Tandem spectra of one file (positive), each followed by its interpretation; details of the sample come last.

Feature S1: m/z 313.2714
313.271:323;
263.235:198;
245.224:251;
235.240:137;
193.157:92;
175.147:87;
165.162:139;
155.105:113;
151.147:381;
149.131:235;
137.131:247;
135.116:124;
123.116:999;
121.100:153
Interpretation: Ion C19H37O3+, likely [M+H]+ of C19H36O3; structure open. Class: Fatty Acyls. Eluted at 10.5 min.
Annotated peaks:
  121.100: C9H13+
  123.116: C9H15+
  135.116: C10H15+
  137.131: C10H17+
  149.131: C11H17+
  151.147: C11H19+
  155.105: C9H15O2+
  165.162: C12H21+
  235.240: C17H31+ (loss of C2H6O3)
  245.224: C18H29+ (loss of CH8O3)
  263.235: C18H31O+ (loss of CH6O2)
  313.271: C19H37O3+ precursor

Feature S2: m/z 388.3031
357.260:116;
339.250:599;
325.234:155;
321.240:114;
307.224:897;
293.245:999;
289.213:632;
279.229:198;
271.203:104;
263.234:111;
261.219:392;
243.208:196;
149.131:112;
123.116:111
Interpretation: Composition C21H42NO5+; not identified further. Eluted at 10.2 min.
Annotated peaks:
  123.116: C9H15+
  149.131: C11H17+
  243.208: C18H27+
  261.219: C18H29O+
  263.234: C18H31O+
  271.203: C19H27O+
  279.229: C18H31O2+
  289.213: C19H29O2+ (loss of C2H13NO3)
  293.245: C19H33O2+ (loss of C2H9NO3)
  307.224: C19H31O3+ (loss of C2H11NO2)
  321.240: C20H33O3+ (loss of CH9NO2)
  325.234: C19H33O4+ (loss of C2H9NO)
  339.250: C20H35O4+ (loss of CH7NO)
  357.260: C20H37O5+ (loss of CH5N)

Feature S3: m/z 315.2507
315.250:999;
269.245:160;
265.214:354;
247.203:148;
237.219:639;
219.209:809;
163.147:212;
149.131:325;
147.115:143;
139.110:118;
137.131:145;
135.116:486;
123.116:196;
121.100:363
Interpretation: Ion C18H35O4+, likely [M+H]+ of C18H34O4; structure open. Eluted at 10.3 min.
Annotated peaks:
  121.100: C9H13+
  123.116: C9H15+
  135.116: C10H15+
  137.131: C10H17+
  139.110: C9H15O+
  147.115: C11H15+
  149.131: C11H17+
  163.147: C12H19+
  219.209: C16H27+ (loss of C2H8O4)
  237.219: C16H29O+ (loss of C2H6O3)
  247.203: C17H27O+ (loss of CH8O3)
  265.214: C17H29O2+ (loss of CH6O2)
  269.245: C17H33O2+ (loss of CH2O2)
  315.250: C18H35O4+ precursor

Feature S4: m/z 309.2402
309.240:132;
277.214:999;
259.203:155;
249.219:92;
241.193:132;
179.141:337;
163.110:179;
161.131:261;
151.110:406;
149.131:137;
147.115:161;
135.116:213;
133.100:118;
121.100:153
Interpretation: Composition C19H33O3+; not identified further. Class: Fatty Acyls. Eluted at 10.4 min.
Annotated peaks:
  121.100: C9H13+
  133.100: C10H13+
  135.116: C10H15+
  147.115: C11H15+
  149.131: C11H17+
  151.110: C10H15O+
  161.131: C12H17+
  163.110: C11H15O+
  179.141: C12H19O+
  241.193: C18H25+ (loss of CH8O3)
  249.219: C17H29O+ (loss of C2H4O2)
  259.203: C18H27O+ (loss of CH6O2)
  277.214: C18H29O2+ (loss of CH4O)
  309.240: C19H33O3+ precursor

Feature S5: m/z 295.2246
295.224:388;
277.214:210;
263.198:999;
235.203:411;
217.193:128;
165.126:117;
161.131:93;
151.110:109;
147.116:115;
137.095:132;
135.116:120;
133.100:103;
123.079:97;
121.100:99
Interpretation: Composition C18H31O3+; not identified further. Eluted at 9.9 min.
Annotated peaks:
  121.100: C9H13+
  123.079: C8H11O+
  133.100: C10H13+
  135.116: C10H15+
  137.095: C9H13O+
  147.116: C11H15+
  151.110: C10H15O+
  161.131: C12H17+
  165.126: C11H17O+
  217.193: C16H25+ (loss of C2H6O3)
  235.203: C16H27O+ (loss of C2H4O2)
  263.198: C17H27O2+ (loss of CH4O)
  277.214: C18H29O2+ (loss of H2O)
  295.224: C18H31O3+ precursor

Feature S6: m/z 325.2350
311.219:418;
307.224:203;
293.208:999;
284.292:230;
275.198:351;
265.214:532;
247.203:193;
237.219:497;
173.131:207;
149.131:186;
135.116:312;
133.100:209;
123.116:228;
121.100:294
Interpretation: Composition C19H33O4+; not identified further. Eluted at 10.3 min.
Annotated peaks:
  121.100: C9H13+
  123.116: C9H15+
  133.100: C10H13+
  135.116: C10H15+
  149.131: C11H17+
  173.131: C13H17+
  237.219: C16H29O+ (loss of C3H4O3)
  247.203: C17H27O+ (loss of C2H6O3)
  265.214: C17H29O2+ (loss of C2H4O2)
  275.198: C18H27O2+ (loss of CH6O2)
  293.208: C18H29O3+ (loss of CH4O)
  307.224: C19H31O3+ (loss of H2O)
  311.219: C18H31O4+ (loss of CH2)

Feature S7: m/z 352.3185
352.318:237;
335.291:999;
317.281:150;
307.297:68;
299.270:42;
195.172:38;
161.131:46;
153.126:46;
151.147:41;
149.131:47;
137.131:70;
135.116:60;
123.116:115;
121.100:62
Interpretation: Composition C22H42NO2+; not identified further. Eluted at 10.5 min.
Annotated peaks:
  121.100: C9H13+
  123.116: C9H15+
  135.116: C10H15+
  137.131: C10H17+
  149.131: C11H17+
  151.147: C11H19+
  153.126: C10H17O+
  161.131: C12H17+
  299.270: C22H35+ (loss of 2 H2O + NH3)
  307.297: C21H39O+ (loss of CH3NO)
  317.281: C22H37O+ (loss of H2O + NH3)
  335.291: C22H39O2+ (loss of NH3)
  352.318: C22H42NO2+ precursor

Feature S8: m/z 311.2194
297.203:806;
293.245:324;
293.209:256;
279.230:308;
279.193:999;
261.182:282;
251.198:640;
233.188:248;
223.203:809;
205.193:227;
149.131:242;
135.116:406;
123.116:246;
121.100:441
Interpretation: Composition C18H31O4+; not identified further. Eluted at 10.0 min.
Annotated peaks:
  121.100: C9H13+
  123.116: C9H15+
  135.116: C10H15+
  149.131: C11H17+
  205.193: C15H25+
  223.203: C15H27O+ (loss of C3H4O3)
  233.188: C16H25O+ (loss of C2H6O3)
  251.198: C16H27O2+ (loss of C2H4O2)
  261.182: C17H25O2+ (loss of CH6O2)
  279.193: C17H27O3+ (loss of CH4O)
  293.209: C18H29O3+ (loss of H2O)
  297.203: C17H29O4+ (loss of CH2)

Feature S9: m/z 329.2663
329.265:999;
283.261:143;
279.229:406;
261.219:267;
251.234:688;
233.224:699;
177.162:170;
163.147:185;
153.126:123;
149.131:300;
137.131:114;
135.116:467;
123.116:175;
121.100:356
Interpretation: Ion C19H37O4+, likely [M+H]+ of C19H36O4; structure open. Eluted at 10.6 min.
Annotated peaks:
  121.100: C9H13+
  123.116: C9H15+
  135.116: C10H15+
  137.131: C10H17+
  149.131: C11H17+
  153.126: C10H17O+
  163.147: C12H19+
  177.162: C13H21+
  233.224: C17H29+ (loss of C2H8O4)
  251.234: C17H31O+ (loss of C2H6O3)
  261.219: C18H29O+ (loss of CH8O3)
  279.229: C18H31O2+ (loss of CH6O2)
  283.261: C18H35O2+ (loss of CH2O2)
  329.265: C19H37O4+ precursor

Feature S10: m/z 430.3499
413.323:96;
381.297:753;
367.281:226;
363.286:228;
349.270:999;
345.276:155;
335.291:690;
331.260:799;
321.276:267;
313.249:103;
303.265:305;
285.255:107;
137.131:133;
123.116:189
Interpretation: Ion C24H48NO5+, likely [M+NH4]+ of C24H44O5; structure open. Eluted at 10.9 min.
Annotated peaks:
  123.116: C9H15+
  137.131: C10H17+
  285.255: C21H33+
  303.265: C21H35O+
  313.249: C22H33O+
  321.276: C21H37O2+
  331.260: C22H35O2+ (loss of C2H13NO3)
  335.291: C22H39O2+ (loss of C2H9NO3)
  345.276: C23H37O2+ (loss of CH11NO3)
  349.270: C22H37O3+ (loss of C2H11NO2)
  363.286: C23H39O3+ (loss of CH9NO2)
  367.281: C22H39O4+ (loss of C2H9NO)
  381.297: C23H41O4+ (loss of CH7NO)
  413.323: C24H45O5+ (loss of NH3)

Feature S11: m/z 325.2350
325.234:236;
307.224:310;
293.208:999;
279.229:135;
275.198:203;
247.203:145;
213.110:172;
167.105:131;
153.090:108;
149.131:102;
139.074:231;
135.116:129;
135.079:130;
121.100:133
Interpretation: Composition C19H33O4+; not identified further. Eluted at 10.0 min.
Annotated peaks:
  121.100: C9H13+
  135.079: C9H11O+
  135.116: C10H15+
  139.074: C8H11O2+
  149.131: C11H17+
  153.090: C9H13O2+
  167.105: C10H15O2+
  213.110: C11H17O4+
  247.203: C17H27O+ (loss of C2H6O3)
  275.198: C18H27O2+ (loss of CH6O2)
  279.229: C18H31O2+ (loss of CH2O2)
  293.208: C18H29O3+ (loss of CH4O)
  307.224: C19H31O3+ (loss of H2O)
  325.234: C19H33O4+ precursor

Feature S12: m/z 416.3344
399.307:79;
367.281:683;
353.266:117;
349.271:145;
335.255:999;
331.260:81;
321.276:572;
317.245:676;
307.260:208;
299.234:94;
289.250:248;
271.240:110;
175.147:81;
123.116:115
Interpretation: Composition C23H46NO5+; not identified further. Eluted at 10.7 min.
Annotated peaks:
  123.116: C9H15+
  175.147: C13H19+
  271.240: C20H31+
  289.250: C20H33O+
  299.234: C21H31O+
  307.260: C20H35O2+
  317.245: C21H33O2+ (loss of C2H13NO3)
  321.276: C21H37O2+ (loss of C2H9NO3)
  331.260: C22H35O2+ (loss of CH11NO3)
  335.255: C21H35O3+ (loss of C2H11NO2)
  349.271: C22H37O3+ (loss of CH9NO2)
  353.266: C21H37O4+ (loss of C2H9NO)
  367.281: C22H39O4+ (loss of CH7NO)
  399.307: C23H43O5+ (loss of NH3)

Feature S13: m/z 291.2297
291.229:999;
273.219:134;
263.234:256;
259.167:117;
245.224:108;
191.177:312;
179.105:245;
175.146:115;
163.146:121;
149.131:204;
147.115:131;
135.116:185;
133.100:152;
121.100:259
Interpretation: Composition C19H31O2+; not identified further. Eluted at 10.4 min.
Annotated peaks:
  121.100: C9H13+
  133.100: C10H13+
  135.116: C10H15+
  147.115: C11H15+
  149.131: C11H17+
  163.146: C12H19+
  175.146: C13H19+
  179.105: C11H15O2+
  191.177: C14H23+
  245.224: C18H29+ (loss of CH2O2)
  263.234: C18H31O+ (loss of CO)
  273.219: C19H29O+ (loss of H2O)
  291.229: C19H31O2+ precursor

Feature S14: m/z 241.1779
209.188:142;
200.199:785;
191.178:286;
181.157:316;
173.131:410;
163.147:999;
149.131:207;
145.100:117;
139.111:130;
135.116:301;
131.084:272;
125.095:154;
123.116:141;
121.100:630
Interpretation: Composition C14H25O3+; not identified further. Eluted at 10.0 min.
Annotated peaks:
  121.100: C9H13+
  123.116: C9H15+
  125.095: C8H13O+
  131.084: C10H11+
  135.116: C10H15+
  139.111: C9H15O+
  145.100: C11H13+ (loss of C3H12O3)
  149.131: C11H17+ (loss of C3H8O3)
  163.147: C12H19+ (loss of C2H6O3)
  173.131: C13H17+ (loss of CH8O3)
  181.157: C12H21O+ (loss of C2H4O2)

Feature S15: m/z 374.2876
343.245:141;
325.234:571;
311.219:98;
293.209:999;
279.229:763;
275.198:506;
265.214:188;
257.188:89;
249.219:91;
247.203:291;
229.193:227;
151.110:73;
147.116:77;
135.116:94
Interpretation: Ion C20H40NO5+, likely [M+NH4]+ of C20H36O5; structure open. Eluted at 9.9 min.
Annotated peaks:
  135.116: C10H15+
  147.116: C11H15+
  151.110: C10H15O+
  229.193: C17H25+
  247.203: C17H27O+
  249.219: C17H29O+
  257.188: C18H25O+
  265.214: C17H29O2+
  275.198: C18H27O2+ (loss of C2H13NO3)
  279.229: C18H31O2+ (loss of C2H9NO3)
  293.209: C18H29O3+ (loss of C2H11NO2)
  311.219: C18H31O4+ (loss of C2H9NO)
  325.234: C19H33O4+ (loss of CH7NO)
  343.245: C19H35O5+ (loss of CH5N)

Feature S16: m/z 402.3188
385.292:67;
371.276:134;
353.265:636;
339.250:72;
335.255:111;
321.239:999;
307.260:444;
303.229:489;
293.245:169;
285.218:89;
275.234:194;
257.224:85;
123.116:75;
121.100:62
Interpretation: Ion C22H44NO5+, likely [M+NH4]+ of C22H40O5; structure open. Eluted at 10.4 min.
Annotated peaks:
  121.100: C9H13+
  123.116: C9H15+
  257.224: C19H29+
  275.234: C19H31O+
  285.218: C20H29O+
  293.245: C19H33O2+
  303.229: C20H31O2+ (loss of C2H13NO3)
  307.260: C20H35O2+ (loss of C2H9NO3)
  321.239: C20H33O3+ (loss of C2H11NO2)
  335.255: C21H35O3+ (loss of CH9NO2)
  339.250: C20H35O4+ (loss of C2H9NO)
  353.265: C21H37O4+ (loss of CH7NO)
  371.276: C21H39O5+ (loss of CH5N)
  385.292: C22H41O5+ (loss of NH3)

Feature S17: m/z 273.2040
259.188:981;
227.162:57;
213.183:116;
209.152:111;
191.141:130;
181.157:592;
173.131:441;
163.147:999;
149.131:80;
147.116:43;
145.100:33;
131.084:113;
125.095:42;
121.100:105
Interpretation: Ion C15H29O4+, likely [M+H]+ of C15H28O4; structure open. Class: Fatty Acyls. Eluted at 9.9 min.
Chance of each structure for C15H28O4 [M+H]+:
  0.15 Dimethyl brassylate, COC(=O)CCCCCCCCCCCC(=O)OC
  0.85 not listed
Annotated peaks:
  121.100: C9H13+
  125.095: C8H13O+
  131.084: C10H11+
  147.116: C11H15+
  149.131: C11H17+
  163.147: C12H19+
  173.131: C13H17+
  181.157: C12H21O+ (loss of C3H8O3)
  191.141: C13H19O+ (loss of C2H10O3)
  209.152: C13H21O2+ (loss of C2H8O2)
  213.183: C13H25O2+ (loss of C2H4O2)
  227.162: C13H23O3+ (loss of C2H6O)
  259.188: C14H27O4+ (loss of CH2)

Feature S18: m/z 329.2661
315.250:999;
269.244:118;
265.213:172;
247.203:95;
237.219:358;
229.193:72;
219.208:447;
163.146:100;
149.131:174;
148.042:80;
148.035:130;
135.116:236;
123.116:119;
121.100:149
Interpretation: Ion C19H37O4+, likely [M+H]+ of C19H36O4; structure open. Eluted at 11.0 min.
Annotated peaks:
  121.100: C9H13+
  123.116: C9H15+
  135.116: C10H15+
  149.131: C11H17+
  163.146: C12H19+
  219.208: C16H27+
  229.193: C17H25+
  237.219: C16H29O+ (loss of C3H8O3)
  247.203: C17H27O+ (loss of C2H10O3)
  265.213: C17H29O2+ (loss of C2H8O2)
  269.244: C17H33O2+ (loss of C2H4O2)
  315.250: C18H35O4+ (loss of CH2)

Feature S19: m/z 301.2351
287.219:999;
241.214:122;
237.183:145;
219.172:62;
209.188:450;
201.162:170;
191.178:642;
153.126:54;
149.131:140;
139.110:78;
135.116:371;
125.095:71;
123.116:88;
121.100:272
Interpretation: Ion C17H33O4+, likely [M+H]+ of C17H32O4; structure open. Eluted at 10.5 min.
Annotated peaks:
  121.100: C9H13+
  123.116: C9H15+
  125.095: C8H13O+
  135.116: C10H15+
  139.110: C9H15O+
  149.131: C11H17+
  153.126: C10H17O+
  191.178: C14H23+
  201.162: C15H21+
  209.188: C14H25O+ (loss of C3H8O3)
  219.172: C15H23O+ (loss of C2H10O3)
  237.183: C15H25O2+ (loss of C2H8O2)
  241.214: C15H29O2+ (loss of C2H4O2)
  287.219: C16H31O4+ (loss of CH2)

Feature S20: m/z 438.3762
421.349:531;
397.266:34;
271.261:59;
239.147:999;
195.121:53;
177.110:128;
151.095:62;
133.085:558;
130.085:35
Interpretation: Ion C23H52NO6+, likely [M+NH4]+ of C23H48O6; structure open. Class: Organooxygen compounds. Eluted at 10.8 min.
Chance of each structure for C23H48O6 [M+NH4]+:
  0.20 2-[2-[2-[2-(2-tridecoxyethoxy)ethoxy]ethoxy]ethoxy]ethanol, CCCCCCCCCCCCCOCCOCCOCCOCCOCCO
  0.08 CCCCCCCCCCCC(C)OCCOCCOCCOCCOCCO (in silico)
  0.03 CC(C)CC(C)CCCC(C)CCOCCOCCOCCOCCOCCO
  0.69 not listed
Annotated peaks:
  151.095: C6H15O4+
  195.121: C8H19O5+
  239.147: C10H23O6+
  421.349: C23H49O6+ (loss of NH3)

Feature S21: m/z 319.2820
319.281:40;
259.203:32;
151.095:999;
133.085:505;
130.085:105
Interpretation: Ion C18H39O4+, likely [M+H]+ of C18H38O4; structure open. Eluted at 10.5 min.
Chance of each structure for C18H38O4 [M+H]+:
  0.29 Triethylene Glycol Monododecyl Ether, CCCCCCCCCCCCOCCOCCOCCO
  0.71 not listed
Annotated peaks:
  151.095: C6H15O4+
  319.281: C18H39O4+ precursor

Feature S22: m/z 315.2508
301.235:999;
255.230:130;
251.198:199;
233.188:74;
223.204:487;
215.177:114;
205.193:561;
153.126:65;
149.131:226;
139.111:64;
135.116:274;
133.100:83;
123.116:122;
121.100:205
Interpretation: Ion C18H35O4+, likely [M+H]+ of C18H34O4; structure open. Eluted at 10.8 min.
Annotated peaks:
  121.100: C9H13+
  123.116: C9H15+
  133.100: C10H13+
  135.116: C10H15+
  139.111: C9H15O+
  149.131: C11H17+
  153.126: C10H17O+
  205.193: C15H25+
  215.177: C16H23+
  223.204: C15H27O+ (loss of C3H8O3)
  233.188: C16H25O+ (loss of C2H10O3)
  251.198: C16H27O2+ (loss of C2H8O2)
  255.230: C16H31O2+ (loss of C2H4O2)
  301.235: C17H33O4+ (loss of CH2)

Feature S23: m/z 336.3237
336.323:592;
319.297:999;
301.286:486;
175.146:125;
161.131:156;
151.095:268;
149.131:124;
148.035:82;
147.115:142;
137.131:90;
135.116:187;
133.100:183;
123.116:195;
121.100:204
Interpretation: Composition C22H42NO+; not identified further. Eluted at 10.4 min.
Annotated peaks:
  121.100: C9H13+
  123.116: C9H15+
  133.100: C10H13+
  135.116: C10H15+
  137.131: C10H17+
  147.115: C11H15+
  149.131: C11H17+
  161.131: C12H17+
  175.146: C13H19+
  301.286: C22H37+ (loss of H2O + NH3)
  319.297: C22H39O+ (loss of NH3)
  336.323: C22H42NO+ precursor

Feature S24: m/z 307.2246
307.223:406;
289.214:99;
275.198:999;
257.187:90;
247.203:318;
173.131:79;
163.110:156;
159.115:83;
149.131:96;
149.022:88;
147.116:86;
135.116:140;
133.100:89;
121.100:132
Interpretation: Composition C19H31O3+; not identified further. Eluted at 10.0 min.
Annotated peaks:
  121.100: C9H13+
  133.100: C10H13+
  135.116: C10H15+
  147.116: C11H15+
  149.131: C11H17+
  159.115: C12H15+
  163.110: C11H15O+
  173.131: C13H17+
  247.203: C17H27O+ (loss of C2H4O2)
  257.187: C18H25O+ (loss of CH6O2)
  275.198: C18H27O2+ (loss of CH4O)
  289.214: C19H29O2+ (loss of H2O)
  307.223: C19H31O3+ precursor

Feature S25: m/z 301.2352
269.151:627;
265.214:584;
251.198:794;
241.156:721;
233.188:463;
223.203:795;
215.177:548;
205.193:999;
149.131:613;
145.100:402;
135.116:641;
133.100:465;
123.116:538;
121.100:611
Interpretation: Ion C17H33O4+, likely [M+H]+ of C17H32O4; structure open. Eluted at 9.9 min.
Annotated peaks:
  121.100: C9H13+
  123.116: C9H15+
  133.100: C10H13+
  135.116: C10H15+
  145.100: C11H13+
  149.131: C11H17+
  205.193: C15H25+ (loss of C2H8O4)
  215.177: C16H23+ (loss of CH10O4)
  223.203: C15H27O+ (loss of C2H6O3)
  233.188: C16H25O+ (loss of CH8O3)
  251.198: C16H27O2+ (loss of CH6O2)
  265.214: C17H29O2+ (loss of 2 H2O)

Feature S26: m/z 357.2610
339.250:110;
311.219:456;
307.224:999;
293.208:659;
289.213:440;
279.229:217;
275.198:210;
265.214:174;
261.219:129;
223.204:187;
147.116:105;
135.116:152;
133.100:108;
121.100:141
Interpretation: Ion C20H37O5+, likely [M+H]+ of C20H36O5; structure open. Eluted at 10.2 min.
Annotated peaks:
  121.100: C9H13+
  133.100: C10H13+
  135.116: C10H15+
  147.116: C11H15+
  223.204: C15H27O+
  261.219: C18H29O+ (loss of C2H8O4)
  265.214: C17H29O2+ (loss of C3H8O3)
  275.198: C18H27O2+ (loss of C2H10O3)
  279.229: C18H31O2+ (loss of C2H6O3)
  289.213: C19H29O2+ (loss of CH8O3)
  293.208: C18H29O3+ (loss of C2H8O2)
  307.224: C19H31O3+ (loss of CH6O2)
  311.219: C18H31O4+ (loss of C2H6O)
  339.250: C20H35O4+ (loss of H2O)

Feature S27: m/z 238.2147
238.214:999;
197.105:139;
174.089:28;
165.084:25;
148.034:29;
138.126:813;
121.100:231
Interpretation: Composition C15H28NO+; not identified further. Eluted at 9.9 min.
Annotated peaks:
  121.100: C9H13+
  138.126: C9H16N+
  238.214: C15H28NO+ precursor

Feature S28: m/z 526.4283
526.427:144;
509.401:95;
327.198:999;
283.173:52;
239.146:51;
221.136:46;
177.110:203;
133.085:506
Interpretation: Ion C27H60NO8+, likely [M+NH4]+ of C27H56O8; structure open. Class: Organooxygen compounds. Eluted at 10.7 min.
Annotated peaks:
  239.146: C10H23O6+
  283.173: C12H27O7+
  327.198: C14H31O8+
  509.401: C27H57O8+ (loss of NH3)
  526.427: C27H60NO8+ precursor

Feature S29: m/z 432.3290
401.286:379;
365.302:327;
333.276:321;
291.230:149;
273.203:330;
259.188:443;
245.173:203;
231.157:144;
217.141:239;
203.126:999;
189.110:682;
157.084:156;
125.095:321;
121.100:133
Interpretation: Tentative composition C23H46NO6+. Eluted at 10.8 min.
Annotated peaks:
  121.100: C9H13+
  125.095: C8H13O+
  157.084: C8H13O3+
  189.110: C9H17O4+
  203.126: C10H19O4+
  217.141: C11H21O4+
  231.157: C12H23O4+
  245.173: C13H25O4+
  259.188: C14H27O4+
  273.203: C15H29O4+
  333.276: C22H37O2+ (loss of CH9NO4)
  401.286: C22H41O6+ (loss of CH5N)

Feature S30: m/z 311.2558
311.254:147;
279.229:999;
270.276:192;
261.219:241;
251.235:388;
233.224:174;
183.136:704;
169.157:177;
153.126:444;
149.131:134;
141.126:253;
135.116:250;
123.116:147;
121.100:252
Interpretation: Lipid FA 18:2;O methyl ester (C19H34O3, [M+H]+); chains and positions are not fixed. Eluted at 10.7 min.
Annotated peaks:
  121.100: C9H13+
  123.116: C9H15+
  135.116: C10H15+
  141.126: C9H17O+
  149.131: C11H17+
  153.126: C10H17O+
  169.157: C11H21O+
  183.136: C11H19O2+
  233.224: C17H29+ (loss of C2H6O3)
  251.235: C17H31O+ (loss of C2H4O2)
  261.219: C18H29O+ (loss of CH6O2)
  279.229: C18H31O2+ (loss of CH4O)
  311.254: C19H35O3+ precursor

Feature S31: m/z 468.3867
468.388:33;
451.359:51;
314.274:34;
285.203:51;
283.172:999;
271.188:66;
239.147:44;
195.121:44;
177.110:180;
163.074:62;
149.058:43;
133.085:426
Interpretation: Ion C24H54NO7+, likely [M+NH4]+ of C24H50O7; structure open. Class: Organooxygen compounds. Eluted at 10.3 min.
Chance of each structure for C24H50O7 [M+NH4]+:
  0.30 Hexaethylene glycol monododecyl ether, CCCCCCCCCCCCOCCOCCOCCOCCOCCOCCO
  0.07 CCCCCCCCCCC(C)OCCOCCOCCOCCOCCOCCO (in silico)
  0.07 CC(C)CC(C)CC(CC(C)C)OCCOCCOCCOCCOCCOCCO
  0.56 not listed
Annotated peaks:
  149.058: C9H9O2+
  163.074: C10H11O2+
  195.121: C8H19O5+
  239.147: C10H23O6+
  283.172: C12H27O7+
  451.359: C24H51O7+ (loss of NH3)
  468.388: C24H54NO7+ precursor

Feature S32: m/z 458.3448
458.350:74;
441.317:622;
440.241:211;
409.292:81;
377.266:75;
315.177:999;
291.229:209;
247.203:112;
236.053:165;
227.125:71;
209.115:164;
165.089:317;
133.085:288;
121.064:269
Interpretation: Ion C25H48NO6+, likely [M+NH4]+ of C25H44O6; structure open. Class: Benzene and substituted derivatives. Eluted at 10.2 min.
Chance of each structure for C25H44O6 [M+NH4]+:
  0.50 CCCCCCC(C)(C)c1ccc(OCCOCCOCCOCCOCCO)cc1
  0.06 CCCCCCCCCc1ccc(OCCOCCOCCOCCOCCO)cc1
  0.04 CCC(C)CCC(CC)c1ccc(OCCOCCOCCOCCOCCO)cc1
  0.04 CCCCCC(C)(CC)c1ccc(OCCOCCOCCOCCOCCO)cc1
  0.36 not listed
Annotated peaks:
  121.064: C8H9O+
  165.089: C10H13O2+
  209.115: C12H17O3+
  227.125: C12H19O4+
  247.203: C17H27O+
  315.177: C16H27O6+
  377.266: C23H37O4+ (loss of C2H11NO2)
  409.292: C24H41O5+ (loss of CH7NO)
  441.317: C25H45O6+ (loss of NH3)

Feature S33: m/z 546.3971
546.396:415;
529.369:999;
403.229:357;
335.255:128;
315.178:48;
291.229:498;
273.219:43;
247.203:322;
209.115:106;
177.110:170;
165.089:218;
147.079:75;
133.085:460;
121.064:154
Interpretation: Ion C29H56NO8+, likely [M+NH4]+ of C29H52O8; structure open. Class: Benzene and substituted derivatives. Eluted at 10.1 min.
Chance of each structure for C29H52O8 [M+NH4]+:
  0.31 CCCCCCC(C)(C)c1ccc(OCCOCCOCCOCCOCCOCCOCCO)cc1
  0.15 CCCCCCCCCc1ccc(OCCOCCOCCOCCOCCOCCOCCO)cc1
  0.05 CCC(C)CCC(CC)c1ccc(OCCOCCOCCOCCOCCOCCOCCO)cc1
  0.04 CC(C)CCCCCCc1ccc(OCCOCCOCCOCCOCCOCCOCCO)cc1
  0.45 not listed
Annotated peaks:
  121.064: C8H9O+
  147.079: C10H11O+
  165.089: C10H13O2+
  209.115: C12H17O3+
  247.203: C17H27O+
  273.219: C19H29O+
  291.229: C19H31O2+
  315.178: C16H27O6+
  403.229: C20H35O8+
  529.369: C29H53O8+ (loss of NH3)
  546.396: C29H56NO8+ precursor

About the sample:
Listed for the study as a whole: Synechococcus, environmental samples
MS platform: Orbitrap Fusion
Preparation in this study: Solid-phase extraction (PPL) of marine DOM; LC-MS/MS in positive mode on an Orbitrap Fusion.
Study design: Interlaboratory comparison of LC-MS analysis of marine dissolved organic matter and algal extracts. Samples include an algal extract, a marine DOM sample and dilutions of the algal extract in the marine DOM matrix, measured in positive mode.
Material: algal extract diluted in marine DOM
Method: positive mode MS2, Orbitrap Fusion
Dataset: DOM Interlab-LCMS 2021 - lab20
